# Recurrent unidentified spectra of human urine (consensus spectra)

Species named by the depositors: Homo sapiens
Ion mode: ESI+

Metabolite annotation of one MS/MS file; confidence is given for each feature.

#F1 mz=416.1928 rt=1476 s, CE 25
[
- mz: 52.032, int: 4
- mz: 67.083, int: 3
- mz: 71.098, int: 4
- mz: 89.060, int: 10 C4H9O2+
- mz: 133.086, int: 5 C6H13O3+
- mz: 141.018, int: 5 C6H5O4+
- mz: 159.117, int: 100 C12H15+
- mz: 171.182, int: 4
- mz: 199.112, int: 8 C14H15O+
- mz: 201.128, int: 4 C14H17O+
- mz: 202.070, int: 4
- mz: 205.123, int: 12 C13H17O2+
- mz: 243.301, int: 4
- mz: 245.070, int: 5
- mz: 246.074, int: 6
- mz: 253.122, int: 4 C17H17O2+ (loss of C2H13NO7)
- mz: 280.709, int: 4
- mz: 281.118, int: 4
- mz: 299.129, int: 8 C18H19O4+ (loss of CH11NO5)
- mz: 317.139, int: 5 C18H21O5+ (loss of CH9NO4)
- mz: 337.075, int: 4
- mz: 337.839, int: 4
- mz: 343.903, int: 4
- mz: 345.133, int: 4
- mz: 363.144, int: 54 C19H23O7+ (loss of 2 H2O + NH3)
- mz: 380.115, int: 4
- mz: 388.152, int: 4
- mz: 403.408, int: 4
]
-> C19H30NO9+; most likely C19H26O9 as [M+NH4]+. No structure assigned.

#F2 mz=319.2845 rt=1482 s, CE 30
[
- mz: 57.070, int: 35 C4H9+
- mz: 71.086, int: 25 C5H11+
- mz: 85.101, int: 18 C6H13+
- mz: 89.060, int: 100
- mz: 133.086, int: 8
- mz: 151.096, int: 6 C6H15O4+ (loss of C12H24)
- mz: 178.226, int: 9
- mz: 182.894, int: 7
- mz: 184.889, int: 10
- mz: 207.016, int: 7
]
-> [M+H]+, C18H38O4, CCCCCCCCCCCCOCCOCCOCCO, Triethylene Glycol Monododecyl Ether [level 2] Branching and double-bond position are not determined by this spectrum.

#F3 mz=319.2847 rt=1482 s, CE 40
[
- mz: 57.070, int: 86 C4H9+
- mz: 71.086, int: 52 C5H11+
- mz: 77.090, int: 4
- mz: 85.101, int: 20 C6H13+
- mz: 89.060, int: 100
- mz: 106.937, int: 5
- mz: 133.086, int: 6
- mz: 140.187, int: 4
- mz: 156.027, int: 4
- mz: 173.079, int: 5
- mz: 184.888, int: 7
- mz: 202.896, int: 4
- mz: 279.268, int: 4
]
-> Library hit: Triethylene Glycol Monododecyl Ether; C18H38O4; [M+H]+; CCCCCCCCCCCCOCCOCCOCCO. Branching and double-bond position are not determined by this spectrum.

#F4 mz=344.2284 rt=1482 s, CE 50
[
- mz: 80.948, int: 6
- mz: 87.044, int: 6 C4H7O2+
- mz: 89.060, int: 100 C4H9O2+ from *CCOCCO
- mz: 133.086, int: 6 C6H13O3+ from *CCOCCOCCO
- mz: 173.014, int: 13
]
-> C14H30O8, seen as [M+NH4]+; assigned to heptaethylene glycol, OCCOCCOCCOCCOCCOCCOCCO. Class: Organooxygen compounds.
Chance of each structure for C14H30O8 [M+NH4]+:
  heptaethylene glycol, OCCOCCOCCOCCOCCOCCOCCO: 0.99
  not listed: 0.01

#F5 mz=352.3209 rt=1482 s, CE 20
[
- mz: 52.982, int: 4
- mz: 57.070, int: 6 C4H9+
- mz: 67.054, int: 5 C5H7+
- mz: 75.026, int: 5
- mz: 81.070, int: 10 C6H9+
- mz: 83.086, int: 6 C6H11+
- mz: 91.058, int: 5
- mz: 93.037, int: 11
- mz: 94.125, int: 3
- mz: 95.086, int: 14 C7H11+
- mz: 97.102, int: 4 C7H13+
- mz: 109.102, int: 17 C8H13+
- mz: 123.117, int: 12 C9H15+
- mz: 127.112, int: 4 C8H15O+
- mz: 137.133, int: 4 C10H17+
- mz: 156.106, int: 4
- mz: 163.149, int: 3
- mz: 178.226, int: 5
- mz: 206.997, int: 4
- mz: 209.191, int: 4 C14H25O+ (loss of C8H17NO)
- mz: 242.162, int: 4
- mz: 248.020, int: 4
- mz: 282.894, int: 3
- mz: 317.284, int: 13 C22H37O+ (loss of H2O + NH3)
- mz: 329.324, int: 28
- mz: 335.295, int: 100 C22H39O2+ (loss of NH3)
- mz: 335.319, int: 4
- mz: 352.321, int: 18 C22H42NO2+ precursor
]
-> Composition C22H42NO2+; not identified further.

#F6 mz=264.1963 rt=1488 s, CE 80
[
- mz: 50.895, int: 3
- mz: 58.065, int: 100 C3H8N+
- mz: 175.944, int: 5
- mz: 181.921, int: 5
]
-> C16H26NO2+; most likely C16H25NO2 as [M+H]+. No structure assigned.
Chance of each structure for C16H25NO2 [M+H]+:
  Tramadol, COc1cccc(C2(O)CCCCC2CN(C)C)c1: 0.15
  Desvenlafaxine, CN(C)CC(c1ccc(O)cc1)C1(O)CCCCC1: 0.04
  not listed: 0.81

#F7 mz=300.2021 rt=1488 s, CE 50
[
- mz: 62.060, int: 5
- mz: 67.075, int: 4
- mz: 74.891, int: 4
- mz: 80.948, int: 3
- mz: 82.945, int: 6
- mz: 87.044, int: 5 C4H7O2+
- mz: 89.060, int: 100 C4H9O2+
- mz: 98.964, int: 4
- mz: 130.086, int: 4
- mz: 166.976, int: 3
- mz: 205.152, int: 4
- mz: 263.247, int: 4
]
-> Hexaethylene glycol, OCCOCCOCCOCCOCCOCCO or a close isomer (C12H26O7, [M+NH4]+). Class: Organooxygen compounds.
Chance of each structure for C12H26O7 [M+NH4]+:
  Hexaethylene glycol, OCCOCCOCCOCCOCCOCCO: 0.44
  CC(OCCOCCO)OC(C)OCCOCCO: 0.04
  not listed: 0.52

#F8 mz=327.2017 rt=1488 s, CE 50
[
- mz: 63.078, int: 4
- mz: 79.043, int: 5
- mz: 87.988, int: 8
- mz: 89.060, int: 100 C4H9O2+ from *CCOCCO
- mz: 90.976, int: 5
- mz: 95.049, int: 6 C6H7O+
- mz: 98.984, int: 5
- mz: 99.932, int: 3
- mz: 114.870, int: 5
- mz: 152.062, int: 7
- mz: 153.070, int: 5 C12H9+ (loss of C2H22O8)
- mz: 184.889, int: 7
- mz: 196.956, int: 5
- mz: 201.152, int: 5
- mz: 215.229, int: 5
- mz: 233.036, int: 6
- mz: 237.169, int: 4 C11H25O5+ (loss of C3H6O3)
- mz: 251.047, int: 4
- mz: 294.112, int: 5
]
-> C14H30O8, seen as [M+H]+; assigned to heptaethylene glycol, OCCOCCOCCOCCOCCOCCOCCO.
Chance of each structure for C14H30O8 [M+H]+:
  heptaethylene glycol, OCCOCCOCCOCCOCCOCCOCCO: 1.00
  not listed: 0.00
